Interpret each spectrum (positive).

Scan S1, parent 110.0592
52.017 [33] [C3H2N+]  54.033 [535] [C3H4N+]  55.035 [87]  55.933 [44]  56.943 [14]
69.021 [23]  70.032 [6]  82.028 [200] [C4H4NO+]  82.063 [43]  88.868 [59]
93.052 [39]  94.025 [38]  110.060 [1000] [C6H8NO+ precursor]
Composition C6H8NO+; not identified further. (p = 1.00). Retention 28 s.

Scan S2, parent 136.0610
54.036 [12]  56.979 [76]  65.013 [18]  65.038 [31]  67.028 [20]
67.055 [7]  70.030 [13]  70.943 [16]  74.933 [7]  78.038 [21]
80.049 [14]  81.007 [14]  81.937 [21]  82.038 [19]  82.072 [11]
83.059 [6]  84.973 [26]  92.024 [33] [C4H2N3+]  93.022 [14]  94.039 [111] [C4H4N3+]
94.065 [26]  109.056 [8]  110.003 [31]  110.053 [17]  119.036 [584] [C5H3N4+]
120.038 [61]  121.086 [12]  123.073 [27]  136.062 [1000] [C5H6N5+ precursor]
Composition C5H6N5+; not identified further. Likely class: Imidazopyrimidines. (p = 1.00). Retention 36 s.

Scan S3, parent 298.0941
56.055 [15]  57.033 [13] [C3H5O+]  61.010 [262] [C2H5S+]  63.006 [14]  69.032 [16]
75.026 [169] [C3H7S+]  76.029 [13]  77.022 [26]  91.051 [11]  92.022 [29]
94.038 [30]  97.029 [18] [C5H5O2+]  103.019 [13]  105.022 [13]  108.037 [19]
117.052 [10]  119.033 [105]  120.035 [16]  136.061 [1000] [C5H6N5+ protonated adenine]  137.063 [144]
138.059 [22]  143.030 [12]  158.079 [14]  168.076 [16]
[M+H]+, C11H15N5O3S, CSCC1OC(n2cnc3c(N)ncnc32)C(O)C1O, 5'-methylthioadenosine [level 2]. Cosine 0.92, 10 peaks. Retention 45 s.

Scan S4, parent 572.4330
83.084 [7]  89.059 [114] [C4H9O2+]  117.090 [37] [C6H13O2+]  133.084 [26] [C6H13O3+]  163.149 [28] [C12H19+]
177.114 [68]  186.197 [17]  205.141 [25] [C10H21O4+]  215.103 [10]  221.136 [6]
229.214 [32] [C14H29O2+]  237.119 [13]  239.142 [9] [C17H19O+]  266.167 [5]  273.242 [43] [C16H33O3+]
283.179 [7]  319.316 [14]  336.291 [6]  361.253 [9]  367.112 [10]
415.207 [18]  415.242 [14]  416.250 [22] [C17H38NO10+]  449.349 [8]  490.130 [12]
494.003 [13]  511.368 [20]  555.409 [195] [C28H59O10+]  556.408 [83] [C27H58NO10+]  557.504 [8]
558.182 [13]  569.025 [10]  572.438 [1000] [C28H62NO10+ precursor]
Composition C28H62NO10+; not identified further. (p = 0.97). Retention 139 s.

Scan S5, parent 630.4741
57.071 [148] [C4H9+]  71.085 [128] [C5H11+]  85.102 [130] [C6H13+]  89.059 [1000] [C4H9O2+]  99.115 [79]
111.113 [73]  117.089 [249] [C6H13O2+]  131.072 [118]  133.086 [617] [C6H13O3+]  134.091 [81]
141.162 [56]  156.187 [82]  161.116 [43] [C8H17O3+]  175.096 [44] [C8H15O4+]  177.112 [564] [C8H17O4+]
178.115 [47]  199.208 [72]  221.139 [144] [C10H21O5+]  222.142 [87]  224.157 [55]
243.235 [242]  244.232 [43]  265.166 [126]  287.257 [82] [C17H35O3+]  288.256 [58]
309.193 [46]  327.209 [49]  371.222 [64]  437.329 [51]  459.282 [78]
460.293 [91]  463.353 [81]  541.202 [49]  613.448 [652] [C31H65O11+]  614.455 [229]
630.477 [992] [C31H68NO11+ precursor]
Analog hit: Polidocanol | CCCCCCCCCCCCOCCOCCOCCOCCOCCOCCOCCOCCOCCO | [M+NH4]+ | delta +30.0106 | +CH2O. So [M+NH4]+ of C31H64O11. Treat the relationship as a lead only. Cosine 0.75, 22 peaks. Retention 145 s.

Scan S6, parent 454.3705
57.070 [266] [C4H9+]  58.074 [40]  69.069 [13]  71.088 [128]  73.025 [18]
73.066 [103] [C4H9O+]  83.088 [21]  85.101 [161] [C6H13+]  87.044 [13]  89.060 [1000] [C4H9O2+]
90.065 [88]  91.074 [20]  99.117 [85] [C7H15+]  113.134 [30]  117.091 [29]
131.069 [13]  133.087 [616]  134.089 [56]  135.090 [19]  151.095 [29]
155.179 [33]  177.114 [188]  178.117 [30]  195.122 [35]  199.205 [39]
221.135 [13]  239.146 [18]  243.233 [69] [C15H31O2+]  244.232 [24]  283.175 [171] [C12H27O7+]
287.257 [39]  288.254 [22]  349.296 [17]  437.349 [98] [C23H49O7+]  438.348 [40]
439.349 [28]
Composition C23H52NO7+; not identified further. (p = 1.00). Retention 148 s.

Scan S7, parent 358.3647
57.071 [587] [C4H9+]  58.066 [152]  59.065 [50]  62.059 [54]  70.065 [599]
71.086 [271] [C5H11+]  82.073 [43]  84.080 [137]  85.100 [40]  88.075 [1000]
89.082 [15]  95.049 [104]  102.090 [230]  103.095 [45]  106.085 [245]
127.054 [43]  133.100 [138]  143.085 [63]  157.029 [37]  159.041 [45]
175.146 [47]  176.140 [53]  193.006 [58]  203.176 [42]  229.058 [76]
233.063 [64]  244.199 [16]  247.071 [58]  275.077 [47]  286.823 [83]
290.059 [48]  312.078 [27]  312.327 [78] [C20H42NO+]  340.356 [40]  342.209 [21]
358.363 [84] [C22H48NO2+ precursor]
Composition C22H48NO2+; not identified further. (p = 1.00). Retention 180 s.

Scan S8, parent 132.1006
58.065 [689] [C3H8N+]  59.072 [614]  60.080 [172] [C3H10N+]  61.086 [35]  61.930 [13]
62.931 [48]  63.928 [22]  73.027 [322] [C3H5O2+]  77.943 [30]  79.943 [34]
88.073 [23]  88.936 [18]  90.903 [11]  92.908 [45]  104.939 [22]
107.047 [52]  107.968 [17]  108.050 [30]  132.100 [1000] [C6H14NO2+ precursor]
Composition C6H14NO2+; not identified further. (p = 1.00). Retention 244 s.
Ranked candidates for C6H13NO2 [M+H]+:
  Beta-alanine betaine, C[N+](C)(C)CCC(=O)[O-] (0.52)
  other (0.48)

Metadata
Source: Antarctic bacteria
MS platform: Agilent QTOF
Preparation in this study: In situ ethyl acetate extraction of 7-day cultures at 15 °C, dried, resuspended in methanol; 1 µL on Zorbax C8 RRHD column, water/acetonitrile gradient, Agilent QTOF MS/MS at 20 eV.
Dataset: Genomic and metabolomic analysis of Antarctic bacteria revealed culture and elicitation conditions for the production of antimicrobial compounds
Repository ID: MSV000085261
